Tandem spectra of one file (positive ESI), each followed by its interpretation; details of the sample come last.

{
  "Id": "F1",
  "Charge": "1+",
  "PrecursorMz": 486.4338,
  "msms": [[95.0848,37],[109.1006,54,"C8H13+"],[123.1162,31],[135.1160,21],[137.1322,24],[149.1313,48],[163.1467,40,"C12H19+"],[177.1630,178,"C13H21+"],[178.1654,23],[179.1789,21],[191.1787,267,"C14H23+"],[192.1820,42],[203.1779,92,"C15H23+"],[205.1947,131,"C15H25+"],[217.1945,75,"C16H25+"],[219.2102,197,"C16H27+"],[220.2125,35],[231.2101,60,"C17H27+"],[245.2254,28],[259.2413,46,"C19H31+"],[409.3821,999,"C30H49+ (C2H7NO2 lost)"],[410.3849,360],[411.3892,52],[469.4032,238,"C32H53O2+ (NH3 lost)"],[470.4055,92]]
}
Likely formula C32H52O2 ([M+NH4]+, ion C32H56NO2+). Class: Prenol lipids. Observed at 19.2 min.
Structure candidates for C32H52O2 [M+NH4]+, most likely first: lupeol acetate, C=C(C)C1CCC2(C)CCC3(C)C(CCC4C5(C)CCC(OC(C)=O)C(C)(C)C5CCC43C)C12: 0.19; taraxasterol acetate, C=C1CCC2(C)CCC3(C)C(CCC4C5(C)CCC(OC(C)=O)C(C)(C)C5CCC43C)C2C1C: 0.12; Germanicol acetate, CC(=O)OC1CCC2(C)C(CCC3(C)C2CCC2C4=CC(C)(C)CCC4(C)CCC23C)C1(C)C: 0.09; other: 0.60

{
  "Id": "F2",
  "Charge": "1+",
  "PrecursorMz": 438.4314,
  "msms": [[81.0713,290],[83.0857,324,"C6H11+"],[95.0856,588,"C7H11+"],[97.1011,999,"C7H13+"],[109.1003,650,"C8H13+"],[111.1164,751,"C8H15+"],[123.1150,624],[125.1324,587,"C9H17+"],[135.1164,182,"C10H15+"],[137.1316,384,"C10H17+"],[139.1480,301,"C10H19+"],[149.1312,436],[151.1517,311],[152.1497,151],[153.1636,163,"C11H21+"],[165.1641,208,"C12H21+"],[189.1623,226,"C14H21+"],[191.1764,260],[193.1979,173],[203.1792,344,"C15H23+"],[205.1925,459],[217.1957,175,"C16H25+"],[299.2723,377],[300.2787,148],[339.3057,174],[361.3828,608,"C26H49+ (C2H7NO2 lost)"],[381.3491,180],[421.4021,158,"C28H53O2+ (NH3 lost)"]]
}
Likely formula C28H52O2 ([M+NH4]+, ion C28H56NO2+). Observed at 19.2 min.

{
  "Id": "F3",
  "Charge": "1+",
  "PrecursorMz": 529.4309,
  "msms": [[95.0854,50,"C7H11+"],[109.1008,57,"C8H13+"],[123.1171,28],[137.1323,33],[149.1317,46],[163.1474,29],[177.1631,165,"C13H21+"],[178.1662,26],[179.1787,25],[191.1783,219,"C14H23+"],[192.1811,55],[203.1783,54,"C15H23+"],[205.1934,114,"C15H25+"],[217.1951,41,"C16H25+"],[219.2100,205,"C16H27+"],[220.2120,46],[231.2103,37],[245.2242,22],[259.2419,35],[409.3814,999,"C30H49+"],[410.3847,503],[410.4394,26],[411.3879,80],[469.4023,392,"C32H53O2+ (C2H4O2 lost)"],[470.4059,253],[471.4087,47],[486.4294,64],[487.4313,42]]
}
Ion formula C34H57O4+; adduct and structure open. Observed at 19.1 min.

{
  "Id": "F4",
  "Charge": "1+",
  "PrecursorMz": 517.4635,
  "msms": [[81.0696,23],[83.0842,25],[93.0697,21],[95.0858,44,"C7H11+"],[97.1004,54,"C7H13+"],[107.0490,318,"C7H7O+"],[108.0509,40],[109.1011,32],[111.1180,39],[121.1002,201,"C9H13+"],[123.1170,42,"C9H15+"],[125.0588,33],[149.0954,999,"C10H13O+"],[150.0983,122],[167.1055,803,"C10H15O2+"],[168.1099,93],[333.3549,26],[349.3462,26],[351.3612,189,"C24H47O+"],[352.3642,54]]
}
Best formula C34H60O3 as [M+H]+; not identified further. Observed at 18.7 min.

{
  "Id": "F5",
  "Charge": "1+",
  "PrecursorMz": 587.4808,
  "msms": [[85.1006,28],[88.0766,119,"C4H10NO+"],[97.0997,23],[137.0596,59,"C8H9O2+"],[177.0542,999,"C10H9O3+"],[178.0588,45],[179.0703,54,"C10H11O3+"],[195.0645,795,"C10H11O4+"],[207.0673,21],[313.2740,35],[487.4079,26],[529.4169,155],[530.4255,48]]
}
Ion formula C36H63N2O4+; adduct and structure open. Another ion of the same compound would help confirm this. Observed at 18.8 min.

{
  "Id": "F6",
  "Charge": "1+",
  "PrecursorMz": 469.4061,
  "msms": [[95.0854,170,"C7H11+"],[109.1011,247,"C8H13+"],[110.1038,22],[111.1168,28],[121.1010,27],[123.1157,103,"C9H15+"],[135.1165,69,"C10H15+"],[137.1315,26],[147.1175,23],[149.1320,165],[150.1344,21],[163.1474,163,"C12H19+"],[164.1496,23],[177.1629,36],[189.1633,40],[191.1793,999,"C14H23+"],[192.1822,152],[203.1782,104,"C15H23+"],[205.1947,353,"C15H25+"],[206.1984,62],[217.1951,79,"C16H25+"],[219.2105,731,"C16H27+"],[220.2142,128],[231.2095,30],[245.2256,24],[409.3818,359,"C30H49+ (C2H4O2 lost)"],[410.3852,134],[469.4032,327,"C32H53O2+ (precursor)"]]
}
Ion formula C32H53O2+; adduct and structure open. Class: Prenol lipids. Observed at 19.1 min.

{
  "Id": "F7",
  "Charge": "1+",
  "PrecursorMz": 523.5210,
  "msms": [[83.0848,109,"C6H11+"],[95.0874,330],[97.1010,485,"C7H13+"],[109.0999,124,"C8H13+"],[111.1178,195],[123.0999,113],[123.1162,131,"C9H15+"],[125.1319,133,"C9H17+"],[135.1158,114,"C10H15+"],[137.1360,221],[153.1279,106,"C10H17O+"],[161.1305,104],[169.1214,781,"C10H17O2+"],[171.1404,189],[178.0578,142],[195.0632,166],[196.0642,148],[199.1302,112],[323.3314,252,"C22H43O+"],[337.3458,999,"C23H45O+"],[338.3463,297],[465.4590,107],[489.4568,117],[491.4819,120],[505.4572,128],[505.4877,149],[521.5908,209],[523.5204,215,"C33H67N2O2+ (precursor)"]]
}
Ion formula C33H67N2O2+; adduct and structure open. Another ion of the same compound would help confirm this. Observed at 19.0 min.

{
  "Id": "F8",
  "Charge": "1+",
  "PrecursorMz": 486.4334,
  "msms": [[95.0852,35],[109.1009,40],[137.1320,28],[149.1315,37],[163.1478,27],[177.1636,157,"C13H21+"],[178.1668,23],[179.1782,22],[191.1792,220,"C14H23+"],[192.1821,35],[203.1788,55,"C15H23+"],[205.1945,106,"C15H25+"],[217.1946,49,"C16H25+"],[219.2103,171,"C16H27+"],[220.2139,28],[231.2099,59,"C17H27+"],[245.2258,20],[259.2410,50,"C19H31+"],[409.3837,999,"C30H49+ (C2H7NO2 lost)"],[410.3860,323],[411.3887,52],[469.4040,248,"C32H53O2+ (NH3 lost)"],[470.4064,89]]
}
Likely formula C32H52O2 ([M+NH4]+, ion C32H56NO2+). Class: Prenol lipids. Observed at 19.1 min.
Structure candidates for C32H52O2 [M+NH4]+, most likely first: lupeol acetate, C=C(C)C1CCC2(C)CCC3(C)C(CCC4C5(C)CCC(OC(C)=O)C(C)(C)C5CCC43C)C12: 0.19; taraxasterol acetate, C=C1CCC2(C)CCC3(C)C(CCC4C5(C)CCC(OC(C)=O)C(C)(C)C5CCC43C)C2C1C: 0.12; Germanicol acetate, CC(=O)OC1CCC2(C)C(CCC3(C)C2CCC2C4=CC(C)(C)CCC4(C)CCC23C)C1(C)C: 0.09; other: 0.60

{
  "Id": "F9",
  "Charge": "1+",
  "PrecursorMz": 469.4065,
  "msms": [[95.0855,158,"C7H11+"],[109.1009,252,"C8H13+"],[111.1151,32],[121.1009,40,"C9H13+"],[123.1164,126,"C9H15+"],[135.1165,58,"C10H15+"],[137.1298,26],[147.1167,27],[149.1311,157],[161.1313,27],[163.1469,181,"C12H19+"],[177.1631,37],[189.1629,42,"C14H21+"],[191.1788,999,"C14H23+"],[192.1826,153],[193.1884,22],[203.1793,106,"C15H23+"],[205.1951,371,"C15H25+"],[206.1984,47],[217.1947,93,"C16H25+"],[219.2099,686,"C16H27+"],[220.2125,121],[231.2099,30],[245.2248,24],[409.3820,371,"C30H49+ (C2H4O2 lost)"],[410.3855,127],[433.2974,33],[469.4028,294,"C32H53O2+ (precursor)"]]
}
Ion formula C32H53O2+; adduct and structure open. Observed at 19.0 min.

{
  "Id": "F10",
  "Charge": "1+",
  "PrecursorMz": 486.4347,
  "msms": [[95.0851,24],[109.1011,30],[137.1317,21],[149.1321,28],[163.1473,21],[177.1634,126,"C13H21+"],[179.1783,21],[191.1791,179,"C14H23+"],[192.1822,32],[203.1787,49,"C15H23+"],[205.1947,80,"C15H25+"],[217.1940,44,"C16H25+"],[219.2104,141,"C16H27+"],[220.2137,25],[231.2101,46,"C17H27+"],[259.2418,42,"C19H31+"],[409.3839,999,"C30H49+ (C2H7NO2 lost)"],[410.3858,297],[411.3889,45],[469.4042,282,"C32H53O2+ (NH3 lost)"],[470.4070,86]]
}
Likely formula C32H52O2 ([M+NH4]+, ion C32H56NO2+). Observed at 19.1 min.
Structure candidates for C32H52O2 [M+NH4]+, most likely first: lupeol acetate, C=C(C)C1CCC2(C)CCC3(C)C(CCC4C5(C)CCC(OC(C)=O)C(C)(C)C5CCC43C)C12: 0.19; taraxasterol acetate, C=C1CCC2(C)CCC3(C)C(CCC4C5(C)CCC(OC(C)=O)C(C)(C)C5CCC43C)C2C1C: 0.12; Germanicol acetate, CC(=O)OC1CCC2(C)C(CCC3(C)C2CCC2C4=CC(C)(C)CCC4(C)CCC23C)C1(C)C: 0.09; other: 0.60

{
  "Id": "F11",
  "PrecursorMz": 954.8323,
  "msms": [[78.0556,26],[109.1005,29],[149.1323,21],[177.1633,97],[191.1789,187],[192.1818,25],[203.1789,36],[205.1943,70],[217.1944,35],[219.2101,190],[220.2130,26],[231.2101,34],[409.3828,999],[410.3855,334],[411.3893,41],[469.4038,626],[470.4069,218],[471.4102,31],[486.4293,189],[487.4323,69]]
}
Unassigned. Observed at 19.1 min.

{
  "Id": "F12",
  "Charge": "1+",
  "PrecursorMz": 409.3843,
  "msms": [[81.0693,106,"C6H9+"],[95.0850,228,"C7H11+"],[107.0859,92,"C8H11+"],[109.1008,308,"C8H13+"],[111.1161,88,"C8H15+"],[121.1000,142,"C9H13+"],[123.1152,175,"C9H15+"],[135.1154,118,"C10H15+"],[137.1313,263,"C10H17+"],[147.1158,107,"C11H15+"],[149.1325,241],[151.1477,114,"C11H19+"],[161.1328,78,"C12H17+"],[163.1464,265,"C12H19+"],[177.1636,135,"C13H21+"],[179.1786,90,"C13H23+"],[189.1628,159,"C14H21+"],[191.1785,750,"C14H23+"],[203.1789,375,"C15H23+"],[205.1947,232,"C15H25+"],[206.1956,75],[217.1945,223,"C16H25+"],[219.2104,202,"C16H27+"],[257.2268,112,"C19H29+"],[259.2419,130,"C19H31+"],[271.2416,106,"C20H31+"],[285.2530,92],[409.3826,999,"C30H49+ (precursor)"]]
}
Ion formula C30H49+; adduct and structure open. Observed at 18.7 min.

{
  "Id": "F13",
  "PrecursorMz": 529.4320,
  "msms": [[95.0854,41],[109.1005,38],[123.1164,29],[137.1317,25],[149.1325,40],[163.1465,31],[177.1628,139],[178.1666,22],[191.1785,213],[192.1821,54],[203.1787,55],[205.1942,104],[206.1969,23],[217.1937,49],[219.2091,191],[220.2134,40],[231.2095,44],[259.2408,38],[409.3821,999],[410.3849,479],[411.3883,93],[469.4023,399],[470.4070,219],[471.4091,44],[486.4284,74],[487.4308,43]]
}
No annotation. Observed at 19.1 min.

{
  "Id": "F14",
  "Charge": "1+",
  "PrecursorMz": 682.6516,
  "msms": [[95.0851,81,"C7H11+"],[109.1007,180,"C8H13+"],[121.0997,48,"C9H13+"],[123.1166,96,"C9H15+"],[135.1163,99,"C10H15+"],[137.1325,104,"C10H17+"],[149.1310,136],[163.1483,98,"C12H19+"],[177.1643,64,"C13H21+"],[189.1628,92,"C14H21+"],[191.1793,557,"C14H23+"],[192.1825,86],[203.1782,138,"C15H23+"],[205.1944,214,"C15H25+"],[217.1947,203,"C16H25+"],[218.1995,48],[219.2085,118,"C16H27+"],[231.2117,47,"C17H27+"],[245.2261,60,"C18H29+"],[257.2281,93],[259.2406,51,"C19H31+"],[271.2419,97,"C20H31+"],[273.2553,72,"C20H33+"],[409.3816,999,"C30H49+"],[410.3852,358],[411.3888,65],[425.3795,79,"C30H49O+"],[665.6229,73,"C46H81O2+ (NH3 lost)"]]
}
Likely formula C46H80O2 ([M+NH4]+, ion C46H84NO2+). Observed at 19.2 min.

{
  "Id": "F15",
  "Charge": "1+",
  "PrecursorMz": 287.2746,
  "msms": [[81.0696,184,"C6H9+"],[93.0690,52,"C7H9+"],[95.0850,219,"C7H11+"],[97.1004,85,"C7H13+"],[106.0871,66],[107.0862,164,"C8H11+"],[109.1007,328,"C8H13+"],[119.0831,77],[121.1008,204,"C9H13+"],[123.1151,274],[135.1161,199,"C10H15+"],[137.1337,143],[147.1140,55],[149.1322,321],[151.1472,97,"C11H19+"],[161.1358,125],[163.1479,532,"C12H19+"],[164.1564,64],[175.1482,130,"C13H19+"],[177.1631,233,"C13H21+"],[178.1604,48],[189.1643,46,"C14H21+ (C7H14 lost)"],[191.1783,129,"C14H23+ (C7H12 lost)"],[203.1763,185],[205.1940,176,"C15H25+ (C6H10 lost)"],[217.1965,335],[231.2107,211,"C17H27+ (C4H8 lost)"],[287.2705,999,"C21H35+ (precursor)"]]
}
Ion formula C21H35+; adduct and structure open. Observed at 18.8 min.

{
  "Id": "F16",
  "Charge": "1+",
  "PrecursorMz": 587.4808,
  "msms": [[88.0764,123,"C4H10NO+"],[95.0828,23],[107.0876,24],[109.1016,28],[137.0616,42],[145.0269,56,"C9H5O2+"],[147.1154,26],[149.1316,30],[159.1149,21],[177.0530,999,"C10H9O3+"],[177.1286,51],[179.0667,46],[189.1600,21],[195.0641,851,"C10H11O4+"],[196.0624,59],[215.1788,21],[291.2655,30],[313.2713,54,"C19H37O3+"],[327.2117,28],[529.4199,255,"C34H57O4+ (C2H6N2 lost)"],[530.4259,63]]
}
Ion formula C36H63N2O4+; adduct and structure open. Another ion of the same compound would help confirm this. Observed at 18.9 min.

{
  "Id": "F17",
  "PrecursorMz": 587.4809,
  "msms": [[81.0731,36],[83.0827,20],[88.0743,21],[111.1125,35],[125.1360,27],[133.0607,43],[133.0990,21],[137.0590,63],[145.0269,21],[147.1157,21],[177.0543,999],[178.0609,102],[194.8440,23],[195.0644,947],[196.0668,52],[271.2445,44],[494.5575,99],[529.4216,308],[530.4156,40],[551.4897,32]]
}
No annotation. Observed at 18.7 min.

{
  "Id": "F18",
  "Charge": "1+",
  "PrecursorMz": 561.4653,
  "msms": [[81.0682,46],[97.1055,27],[107.0872,28],[109.0992,51],[119.0841,27],[123.1169,30],[135.1172,63,"C10H15+"],[145.0293,35],[149.1315,53],[161.0965,54,"C11H13O+"],[177.0535,973,"C10H9O3+"],[177.1262,126,"C12H17O+"],[178.0575,48],[178.1301,35],[179.0749,28],[195.0647,999,"C10H11O4+"],[195.1366,40],[196.0687,60],[203.1102,61],[203.1779,45,"C15H23+"],[221.1167,35],[271.2367,83,"C15H31N2O2+"],[347.3274,298],[348.3332,80],[349.3414,42],[503.4071,382,"C32H55O4+ (C2H6N2 lost)"],[504.4090,59],[547.4350,71]]
}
Ion formula C34H61N2O4+; adduct and structure open. Another ion of the same compound would help confirm this. Observed at 18.8 min.

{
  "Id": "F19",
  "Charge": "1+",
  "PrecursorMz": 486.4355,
  "msms": [[95.0854,24],[109.1004,33],[137.1323,22],[149.1320,32],[163.1477,21],[177.1636,126,"C13H21+"],[191.1793,179,"C14H23+"],[192.1824,27],[203.1790,49,"C15H23+"],[205.1950,87,"C15H25+"],[217.1947,45,"C16H25+"],[219.2104,145,"C16H27+"],[220.2138,26],[231.2102,44,"C17H27+"],[259.2421,38],[409.3846,999,"C30H49+ (C2H7NO2 lost)"],[410.3868,330],[411.3885,46],[469.4047,304,"C32H53O2+ (NH3 lost)"],[470.4071,88]]
}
Likely formula C32H52O2 ([M+NH4]+, ion C32H56NO2+). Class: Prenol lipids. Observed at 19.1 min.
Structure candidates for C32H52O2 [M+NH4]+, most likely first: lupeol acetate, C=C(C)C1CCC2(C)CCC3(C)C(CCC4C5(C)CCC(OC(C)=O)C(C)(C)C5CCC43C)C12: 0.19; taraxasterol acetate, C=C1CCC2(C)CCC3(C)C(CCC4C5(C)CCC(OC(C)=O)C(C)(C)C5CCC43C)C2C1C: 0.12; Germanicol acetate, CC(=O)OC1CCC2(C)C(CCC3(C)C2CCC2C4=CC(C)(C)CCC4(C)CCC23C)C1(C)C: 0.09; other: 0.60

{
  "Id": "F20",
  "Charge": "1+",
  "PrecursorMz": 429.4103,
  "msms": [[95.0855,175,"C7H11+"],[97.0999,94,"C7H13+"],[107.0861,39,"C8H11+"],[109.1003,144,"C8H13+"],[111.1167,81,"C8H15+"],[119.0858,70,"C9H11+"],[121.1008,72,"C9H13+"],[123.1158,125,"C9H15+"],[125.1330,38,"C9H17+"],[135.1145,56],[137.1333,91],[151.1494,135],[163.1459,40],[165.1628,65,"C12H21+"],[189.1626,55,"C14H21+"],[191.1779,471,"C14H23+"],[192.1811,75],[203.1760,78],[205.1941,55,"C15H25+"],[207.2088,85,"C15H27+"],[217.1935,93,"C16H25+"],[219.2091,83,"C16H27+"],[221.2248,68,"C16H29+"],[409.3818,33],[411.3981,294,"C30H51+ (H2O lost)"],[412.3996,94],[427.3907,80],[429.4072,999,"C30H53O+ (precursor)"]]
}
Likely formula C30H52O ([M+H]+, ion C30H53O+). Observed at 18.7 min.

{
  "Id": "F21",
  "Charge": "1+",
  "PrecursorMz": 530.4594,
  "msms": [[147.0436,616,"C9H7O2+"],[148.0461,59],[165.0541,999,"C9H9O3+"],[166.0582,108],[177.0542,34],[195.0650,28],[513.4285,249,"C34H57O3+ (NH3 lost)"],[514.4322,98]]
}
Ion formula C34H60NO3+; adduct and structure open. Observed at 19.0 min.

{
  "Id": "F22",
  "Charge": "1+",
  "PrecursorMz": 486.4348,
  "msms": [[95.0852,38],[109.1006,44,"C8H13+"],[123.1154,20],[137.1322,27],[149.1320,38],[163.1471,32],[177.1631,155,"C13H21+"],[178.1675,20],[191.1787,220,"C14H23+"],[192.1815,36],[203.1786,82,"C15H23+"],[205.1941,98,"C15H25+"],[217.1947,64,"C16H25+"],[219.2101,165,"C16H27+"],[220.2122,24],[231.2095,51,"C17H27+"],[245.2247,21],[259.2399,39],[409.3828,999,"C30H49+ (C2H7NO2 lost)"],[410.3848,303],[411.3882,47],[469.4027,212,"C32H53O2+ (NH3 lost)"],[470.4052,80]]
}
Likely formula C32H52O2 ([M+NH4]+, ion C32H56NO2+). Class: Prenol lipids. Observed at 19.1 min.
Structure candidates for C32H52O2 [M+NH4]+, most likely first: lupeol acetate, C=C(C)C1CCC2(C)CCC3(C)C(CCC4C5(C)CCC(OC(C)=O)C(C)(C)C5CCC43C)C12: 0.19; taraxasterol acetate, C=C1CCC2(C)CCC3(C)C(CCC4C5(C)CCC(OC(C)=O)C(C)(C)C5CCC43C)C2C1C: 0.12; Germanicol acetate, CC(=O)OC1CCC2(C)C(CCC3(C)C2CCC2C4=CC(C)(C)CCC4(C)CCC23C)C1(C)C: 0.09; other: 0.60

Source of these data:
Organism or sample type: Euphorbia hirta
MS platform: Maxis II q-TOF
Preparation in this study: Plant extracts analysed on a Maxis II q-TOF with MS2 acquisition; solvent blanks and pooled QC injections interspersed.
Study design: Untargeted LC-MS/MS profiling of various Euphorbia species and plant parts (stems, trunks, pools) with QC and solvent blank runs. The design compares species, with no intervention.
Material: stem
Study: Various plant parts
